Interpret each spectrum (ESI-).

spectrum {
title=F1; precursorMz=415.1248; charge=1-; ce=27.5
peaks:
59.0138=88 <C2H3O2->
71.0139=63 <C3H3O2->
133.0298=255 <C8H5O2->
135.0455=84 <C8H7O2->
161.0246=1000 <C9H5O3->
162.0281=60
164.0482=61
179.0716=100 <C10H11O3->
223.0611=62 <C11H11O5->
415.1245=642 <C18H23O11- (precursor)>
}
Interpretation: Ion C18H23O11-, likely [M-H]- of C18H24O11; structure open. Likely class: Glycerolipids.
Ranked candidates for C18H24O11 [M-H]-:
- Regaloside K, O=C(C=Cc1ccc(O)c(O)c1)OCC(CO)OC1OC(CO)C(O)C(O)C1O 0.08
- O=C(C=Cc1ccc(O)c(O)c1)OC(CO)COC1OC(CO)C(O)C(O)C1O 0.03
- Regaloside C, O=C(C=Cc1ccc(O)c(O)c1)OCC(O)COC1OC(CO)C(O)C(O)C1O 0.03
- something else 0.86

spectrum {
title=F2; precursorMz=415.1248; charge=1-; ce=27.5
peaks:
85.0296=108 <C4H5O2->
108.0219=88
121.0297=140 <C7H5O2->
149.0246=841 <C8H5O3->
152.0117=98
164.0481=580 <C9H8O3-•>
167.0352=176 <C8H7O4->
209.0667=253 <C7H13O7->
223.0612=1000 <C11H11O5->
415.1239=95 <C18H23O11- (precursor)>
}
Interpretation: Ion C18H23O11-, likely [M-H]- of C18H24O11; structure open.

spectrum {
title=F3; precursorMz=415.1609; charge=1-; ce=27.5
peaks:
59.0138=633 <C2H3O2->
71.0138=503 <C3H3O2->
85.0296=283 <C4H5O2->
89.0245=388 <C3H5O3->
101.0245=252 <C4H5O3->
113.0246=385 <C5H5O3->
119.0352=153 <C4H7O4->
235.1338=192 <C14H19O3->
249.0612=159 <C9H13O8->
267.0719=1000 <C9H15O9->
}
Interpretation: The ion is C19H27O10-.

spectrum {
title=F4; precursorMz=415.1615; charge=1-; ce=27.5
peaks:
59.0138=160 <C2H3O2->
71.0139=183 <C3H3O2->
75.0088=120 <C2H3O3->
85.0296=199 <C4H5O2->
99.0089=77 <C4H3O3->
113.0247=264 <C5H5O3->
121.1025=100 <C9H13->
249.0614=165 <C9H13O8->
267.0720=1000 <C9H15O9->
415.1606=110 <C19H27O10- (precursor)>
}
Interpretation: Ion C19H27O10-, likely [M-H]- of C19H28O10; structure open.

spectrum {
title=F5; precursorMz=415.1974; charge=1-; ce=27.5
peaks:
59.0138=1000 <C2H3O2->
71.0139=754 <C3H3O2->
89.0246=766 <C3H5O3->
101.0246=501 <C4H5O3->
113.0247=407 <C5H5O3->
119.0352=317 <C4H7O4->
217.1234=314 <C14H17O2->
235.1339=395 <C14H19O3->
267.0721=353
415.1968=498 <C20H31O9- (precursor)>
}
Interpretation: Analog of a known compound (CC1=C(COC2OC(CO)C(O)C(O)C2O)C(C(CO)C(=O)O)CC1); mass difference +54.0470, +C4H6. So [M-H]- of C20H32O9. The link is tentative.

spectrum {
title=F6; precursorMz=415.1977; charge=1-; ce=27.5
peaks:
59.0138=1000 <C2H3O2->
71.0139=740 <C3H3O2->
85.0296=220 <C4H5O2->
89.0245=729 <C3H5O3->
101.0246=520 <C4H5O3->
113.0246=289 <C5H5O3->
119.0352=327 <C4H7O4->
217.1234=293 <C14H17O2->
235.1339=371 <C14H19O3->
415.1934=654 <C20H31O9- (precursor)>
}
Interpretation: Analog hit: a known compound | CC1=C(COC2OC(CO)C(O)C(O)C2O)C(C(CO)C(=O)O)CC1 | [M-H]- | delta +54.0470 | +C4H6. Ion C20H31O9-, neutral C20H32O9. The scaffold is a hypothesis.

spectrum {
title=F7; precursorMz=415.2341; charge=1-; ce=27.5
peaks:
59.0138=1000 <C2H3O2->
71.0138=53 <C3H3O2->
85.0296=24
89.0246=26
101.0246=39
113.0247=21
373.2229=24
}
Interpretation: Ion C21H35O8-, likely [M-H]- of C21H36O8; structure open.

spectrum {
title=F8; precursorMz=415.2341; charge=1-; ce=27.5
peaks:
59.0138=1000 <C2H3O2->
71.0138=53 <C3H3O2->
85.0296=24
89.0246=26
101.0246=39
113.0247=21
373.2229=24
}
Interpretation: Ion C21H35O8-, likely [M-H]- of C21H36O8; structure open.

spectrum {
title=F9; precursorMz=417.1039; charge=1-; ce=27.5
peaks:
71.0139=98 <C3H3O2->
75.0088=69 <C2H3O3->
85.0296=92 <C4H5O2->
108.0219=88 <C6H4O2-•>
113.0246=100 <C5H5O3->
123.0456=110 <C7H7O2->
149.0246=78 <C8H5O3->
152.0117=170 <C7H4O4-•>
267.0718=114 <C9H15O9->
417.1037=1000 <C17H21O12- (precursor)>
}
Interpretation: The ion is C17H21O12-.

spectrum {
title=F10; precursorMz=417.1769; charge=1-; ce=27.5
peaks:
59.0138=1000 <C2H3O2->
61.9883=332
71.0139=293 <C3H3O2->
89.0245=269 <C3H5O3->
101.0246=194 <C4H5O3->
113.0246=142 <C5H5O3->
119.0352=116 <C4H7O4->
161.0457=231 <C6H9O5->
355.1034=102 <C16H19O9->
357.1555=323 <C17H25O8->
}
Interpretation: The ion is C19H29O10-.

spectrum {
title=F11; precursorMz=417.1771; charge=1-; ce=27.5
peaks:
59.0138=269 <C2H3O2->
71.0139=289 <C3H3O2->
75.0088=328 <C2H3O3->
85.0296=340 <C4H5O2->
99.0090=142 <C4H3O3->
113.0247=409 <C5H5O3->
167.1079=597 <C10H15O2->
249.0615=530 <C9H13O8->
267.0721=1000 <C9H15O9->
417.1768=931 <C19H29O10- (precursor)>
}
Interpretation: The ion is C19H29O10-.

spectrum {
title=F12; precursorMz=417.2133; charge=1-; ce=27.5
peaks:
59.0138=864 <C2H3O2->
71.0139=119 <C3H3O2->
73.0297=34
85.0297=49 <C4H5O2->
89.0246=84 <C3H5O3->
101.0246=120 <C4H5O3->
113.0247=49 <C5H5O3->
166.0273=53
181.0508=63 <C9H9O4->
417.2131=1000 <C20H33O9- (precursor)>
}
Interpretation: Ion C20H33O9-, likely [M-H]- of C20H34O9; structure open.

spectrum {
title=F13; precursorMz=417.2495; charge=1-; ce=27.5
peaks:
59.0138=589 <C2H3O2->
71.0139=1000 <C3H3O2->
73.0295=243 <C3H5O2->
85.0296=381 <C4H5O2->
89.0245=369 <C3H5O3->
101.0246=679 <C4H5O3->
113.0246=409 <C5H5O3->
119.0352=142 <C4H7O4->
161.0458=504 <C6H9O5->
417.2498=564 <C21H37O8- (precursor)>
}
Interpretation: Ion C21H37O8-, likely [M-H]- of C21H38O8; structure open. Likely class: Prenol lipids.

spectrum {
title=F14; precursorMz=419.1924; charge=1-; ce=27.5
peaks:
59.0138=199 <C2H3O2->
71.0139=184 <C3H3O2->
75.0088=211 <C2H3O3->
85.0296=227 <C4H5O2->
87.0088=85 <C3H3O3->
99.0089=115 <C4H3O3->
113.0246=285 <C5H5O3->
169.1236=723 <C10H17O2->
249.0614=271 <C9H13O8->
419.1923=1000 <C19H31O10- (precursor)>
}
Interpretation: The ion is C19H31O10-.

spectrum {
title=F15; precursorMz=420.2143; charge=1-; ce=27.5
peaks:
129.1036=130 <C6H13N2O->
147.0455=181 <C9H7O2->
164.0719=416 <C9H10NO2->
168.1145=156 <C8H14N3O->
186.1250=336 <C8H16N3O2->
210.1249=217 <C10H16N3O2->
289.1657=126 <C14H25O6->
376.1878=1000 <C19H26N3O5->
377.1912=123
420.2139=199 <C21H30N3O6- (precursor)>
}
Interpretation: Ion C21H30N3O6-, likely [M-H]- of C21H31N3O6; structure open.
Ranked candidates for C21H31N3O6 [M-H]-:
- CC(=O)NC(C(=O)NC(CC(C)C)C(=O)NC(Cc1ccccc1)C(=O)O)C(C)O (in silico) 0.11
- CCC(C)C(NC(=O)C(NC(C)=O)C(C)O)C(=O)NC(Cc1ccccc1)C(=O)O (in silico) 0.05
- something else 0.84

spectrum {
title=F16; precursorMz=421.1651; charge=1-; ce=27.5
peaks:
70.0298=97 <C3H4NO->
71.0503=141 <C4H7O->
87.0565=66 <C3H7N2O->
99.0453=55 <C5H7O2->
130.0334=90 <C5H8NOS->
146.0826=838 <C6H12NO3->
147.0600=43 <C5H11N2OS->
217.1196=191 <C9H17N2O4->
277.1228=1000 <C11H21N2O4S->
278.1260=87
}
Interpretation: Ion C17H29N2O8S-, likely [M-H]- of C17H30N2O8S; structure open.
Ranked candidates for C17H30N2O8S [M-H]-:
- COC(=O)CC(SCCNC(=O)CCNC(=O)C(O)C(C)(C)CO)C(=O)OC 0.08
- CC(C)(CO)C(O)C(=O)NCCC(=O)NCCSC(=O)CC(O)CCC(=O)O 0.04
- something else 0.88

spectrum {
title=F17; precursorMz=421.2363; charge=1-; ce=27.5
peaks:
78.9591=264 <O3P->
110.9854=471 <CH4O4P->
152.9961=40 <C3H6O5P->
185.0221=1000 <C4H10O6P->
186.0258=25
253.2171=277 <C16H29O2->
254.2206=29
421.2349=37 <C20H38O7P- (precursor)>
}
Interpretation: Ion C20H38O7P-, likely [M-H]- of C20H39O7P; structure open. Likely class: Glycerophospholipids.
Ranked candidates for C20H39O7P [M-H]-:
- CCCCCCC=CCCCCCCCC(=O)OCC(O)COP(=O)(O)OC (in silico) 0.17
- something else 0.83

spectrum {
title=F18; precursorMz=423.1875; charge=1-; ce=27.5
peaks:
59.0138=1000 <C2H3O2->
61.9883=124
71.0139=144 <C3H3O2->
87.0453=366 <C4H7O2->
89.0246=138 <C3H5O3->
101.0246=124 <C4H5O3->
113.0248=128 <C5H5O3->
119.0352=87 <C4H7O4->
135.0453=113 <C8H7O2->
201.1134=586 <C10H17O4->
}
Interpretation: The ion is C18H31O11-.

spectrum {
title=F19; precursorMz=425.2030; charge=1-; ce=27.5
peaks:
59.0138=1000 <C2H3O2->
61.9883=235
71.0139=282 <C3H3O2->
73.0296=90 <C3H5O2->
85.0296=127 <C4H5O2->
89.0246=85 <C3H5O3->
101.0246=242 <C4H5O3->
113.0247=128 <C5H5O3->
161.0459=247 <C6H9O5->
365.1819=633 <C16H29O9->
}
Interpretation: The ion is C18H33O11-.

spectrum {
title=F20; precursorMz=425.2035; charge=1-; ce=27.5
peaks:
59.0138=1000 <C2H3O2->
61.9883=215
71.0139=329 <C3H3O2->
73.0295=92 <C3H5O2->
85.0297=148 <C4H5O2->
89.0246=86 <C3H5O3->
101.0246=286 <C4H5O3->
113.0247=141 <C5H5O3->
161.0458=289 <C6H9O5->
365.1818=624 <C16H29O9->
}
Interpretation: The ion is C18H33O11-.

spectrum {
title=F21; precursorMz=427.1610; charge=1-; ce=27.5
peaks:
59.0138=1000 <C2H3O2->
61.9883=40
71.0138=31
125.0247=39
141.0921=27
148.0533=105 <C9H8O2-•>
163.0766=130 <C10H11O2->
168.0071=22
265.1443=46 <C15H21O4->
391.1607=42
}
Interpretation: The ion is C20H27O10-.

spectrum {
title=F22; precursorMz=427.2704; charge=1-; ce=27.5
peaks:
59.0138=1000 <C2H3O2->
91.0403=38
293.2123=155 <C18H29O3->
294.2156=20
}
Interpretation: The ion is C23H39O7-.

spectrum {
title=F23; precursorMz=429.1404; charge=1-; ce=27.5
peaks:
59.0138=98 <C2H3O2->
71.0139=69 <C3H3O2->
85.0296=102 <C4H5O2->
101.0246=49 <C4H5O3->
133.0298=298 <C8H5O2->
135.0455=83 <C8H7O2->
145.0298=51 <C9H5O2->
161.0247=1000 <C9H5O3->
162.0280=54
429.1390=693 <C19H25O11- (precursor)>
}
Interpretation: Ion C19H25O11-, likely [M-H]- of C19H26O11; structure open. Likely class: Fatty Acyls.

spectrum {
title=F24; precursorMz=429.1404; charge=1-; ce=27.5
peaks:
59.0138=38
71.0139=34
101.0246=30
133.0298=286 <C8H5O2->
135.0455=76 <C8H7O2->
161.0247=1000 <C9H5O3->
162.0280=59
179.0352=44 <C9H7O4->
429.1404=713 <C19H25O11- (precursor)>
}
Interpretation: Ion C19H25O11-, likely [M-H]- of C19H26O11; structure open. Likely class: Fatty Acyls.

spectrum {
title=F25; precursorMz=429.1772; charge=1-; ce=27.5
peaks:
59.0138=1000 <C2H3O2->
71.0139=154 <C3H3O2->
89.0246=101 <C3H5O3->
101.0246=87 <C4H5O3->
113.0248=63 <C5H5O3->
161.0974=94 <C11H13O->
187.1129=110 <C13H15O->
223.1340=433 <C13H19O3->
267.1237=658 <C14H19O5->
429.1736=77 <C20H29O10- (precursor)>
}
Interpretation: Ion C20H29O10-, likely [M-H]- of C20H30O10; structure open.

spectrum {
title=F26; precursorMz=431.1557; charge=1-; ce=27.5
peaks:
57.0345=59 <C3H5O->
59.0138=1000 <C2H3O2->
61.9883=139
71.0139=53 <C3H3O2->
101.0246=49 <C4H5O3->
125.0246=114 <C6H5O3->
161.0247=48 <C9H5O3->
179.0351=48 <C9H7O4->
194.0588=47
209.0822=172 <C11H13O4->
}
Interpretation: The ion is C19H27O11-. Likely class: Organooxygen compounds.

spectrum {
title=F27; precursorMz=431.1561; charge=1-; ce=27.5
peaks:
59.0138=1000 <C2H3O2->
61.9883=121
71.0139=55
88.9883=36
101.0246=37
125.0246=33
161.0247=31
179.0350=53
194.0586=58
209.0821=173 <C11H13O4->
}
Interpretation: Formula C17H24O9, ion [M+CH3COO]-. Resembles Syringin (COc1cc(C=CCO)cc(OC)c1OC1OC(CO)C(O)C(O)C1O) but not peak for peak; possibly an isomer. Belongs to Organic oxygen compounds > Organooxygen compounds.

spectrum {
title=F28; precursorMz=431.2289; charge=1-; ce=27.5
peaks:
59.0138=1000 <C2H3O2->
61.9883=116
71.0139=57 <C3H3O2->
85.0296=26 <C4H5O2->
101.0246=50 <C4H5O3->
113.0247=26 <C5H5O3->
161.0459=48 <C6H9O5->
371.2077=68 <C19H31O7->
}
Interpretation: Level 3: related to the [M+HCOO]- ion of a known compound, CC(=O)C=CC1C(C)CC(OC2OC(CO)C(O)C(O)C2O)CC1(C)C, with +CH2 (+14.0157 Da). Formula C20H34O7, [M+HCOO]-. Likely change: one more CH2 (methylated form or homolog).

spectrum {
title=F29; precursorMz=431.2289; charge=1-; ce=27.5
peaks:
59.0138=695 <C2H3O2->
61.9883=136
71.0139=267 <C3H3O2->
73.0296=116 <C3H5O2->
89.0246=211 <C3H5O3->
101.0246=153 <C4H5O3->
113.0246=84 <C5H5O3->
181.1237=349 <C11H17O2->
251.1652=232 <C15H23O3->
431.2287=1000 <C21H35O9- (precursor)>
}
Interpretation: The ion is C21H35O9-.

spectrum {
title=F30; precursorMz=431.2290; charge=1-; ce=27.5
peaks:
59.0138=1000 <C2H3O2->
71.0139=68 <C3H3O2->
85.0295=21
89.0245=60 <C3H5O3->
101.0246=42 <C4H5O3->
113.0245=29
119.0352=25
161.0457=37
179.0560=22
371.2083=31
}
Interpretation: The ion is C21H35O9-.

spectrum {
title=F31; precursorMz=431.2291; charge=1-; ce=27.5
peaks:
59.0138=1000 <C2H3O2->
61.9884=34
71.0139=67 <C3H3O2->
85.0297=27 <C4H5O2->
89.0246=25 <C3H5O3->
101.0247=46 <C4H5O3->
113.0247=36 <C5H5O3->
161.0460=67 <C6H9O5->
209.1547=45
371.2078=74 <C19H31O7->
}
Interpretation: Level 3: related to the [M+HCOO]- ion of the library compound, CC(=O)C=CC1C(C)CC(OC2OC(CO)C(O)C(O)C2O)CC1(C)C, with +CH2 (+14.0157 Da). So [M+HCOO]- of C20H34O7. Most simply one more CH2 (methylated form or homolog), position undetermined.

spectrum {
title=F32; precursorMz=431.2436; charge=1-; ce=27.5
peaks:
59.0138=123 <C2H3O2->
61.9884=21
117.0349=143 <C8H5O->
119.0505=263 <C8H7O->
145.0298=1000 <C9H5O2->
146.0332=57
163.0403=192 <C9H7O3->
285.2071=91 <C16H29O4->
431.2448=316 <C25H35O6- (precursor)>
}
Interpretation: Ion C25H35O6-, likely [M-H]- of C25H36O6; structure open.

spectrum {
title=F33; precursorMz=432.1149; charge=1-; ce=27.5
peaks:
59.0138=89 <C2H3O2->
108.0219=79
138.0199=1000 <C6H4NO3->
139.0235=35
432.1136=53 <C17H22NO12- (precursor)>
}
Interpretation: Ion C17H22NO12-, likely [M-H]- of C17H23NO12; structure open.
Ranked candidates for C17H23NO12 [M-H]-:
- O=[N+]([O-])c1ccc(OC2OC(COC3OCC(O)C(O)C3O)C(O)C(O)C2O)cc1 0.46
- O=[N+]([O-])c1ccc(OC2OC(COC3OC(CO)C(O)C3O)C(O)C(O)C2O)cc1 0.08
- O=[N+]([O-])c1ccc(OC2OC(COC3OCC(O)(CO)C3O)C(O)C(O)C2O)cc1 (in silico) 0.04
- something else 0.42

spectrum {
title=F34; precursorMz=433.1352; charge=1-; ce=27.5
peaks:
59.0138=1000 <C2H3O2->
71.0138=218 <C3H3O2->
89.0245=174 <C3H5O3->
101.0245=130 <C4H5O3->
113.0247=104 <C5H5O3->
119.0504=123 <C8H7O->
125.0245=104 <C6H5O3->
153.0559=242 <C8H9O3->
211.0612=947 <C10H11O5->
313.0716=353 <C17H13O6->
}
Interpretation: The ion is C18H25O12-.

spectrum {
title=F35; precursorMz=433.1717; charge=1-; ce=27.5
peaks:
59.0138=262 <C2H3O2->
71.0139=196 <C3H3O2->
75.0088=187 <C2H3O3->
85.0296=195 <C4H5O2->
89.0246=65 <C3H5O3->
99.0090=91 <C4H3O3->
113.0247=245 <C5H5O3->
183.1028=205 <C10H15O3->
249.0616=240 <C9H13O8->
433.1714=1000 <C19H29O11- (precursor)>
}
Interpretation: The ion is C19H29O11-.

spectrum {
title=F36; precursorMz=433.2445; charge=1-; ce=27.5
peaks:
59.0138=1000 <C2H3O2->
71.0139=24
101.0246=24
161.0458=20
373.2238=43 <C19H33O7->
}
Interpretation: The ion is C21H37O9-.

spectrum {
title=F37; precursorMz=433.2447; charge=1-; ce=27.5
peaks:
59.0138=1000 <C2H3O2->
61.9883=76
71.0139=93 <C3H3O2->
89.0246=75 <C3H5O3->
101.0247=74 <C4H5O3->
113.0247=43 <C5H5O3->
119.0351=31
161.0459=66 <C6H9O5->
373.2232=303 <C19H33O7->
374.2266=39
}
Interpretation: The ion is C21H37O9-.

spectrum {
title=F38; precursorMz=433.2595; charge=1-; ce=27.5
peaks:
59.0138=40 <C2H3O2->
117.0349=157 <C8H5O->
119.0505=245 <C8H7O->
145.0298=1000 <C9H5O2->
146.0331=49
163.0403=193 <C9H7O3->
269.2120=20
287.2229=76 <C16H31O4->
433.2597=428 <C25H37O6- (precursor)>
}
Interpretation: The ion is C25H37O6-.

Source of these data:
Study organism: Ziziphus jujuba
Instrument: Q Exactive
Data set: Reference metabolome of Ziziphus jujuba, several tissues, redundant spectra removed
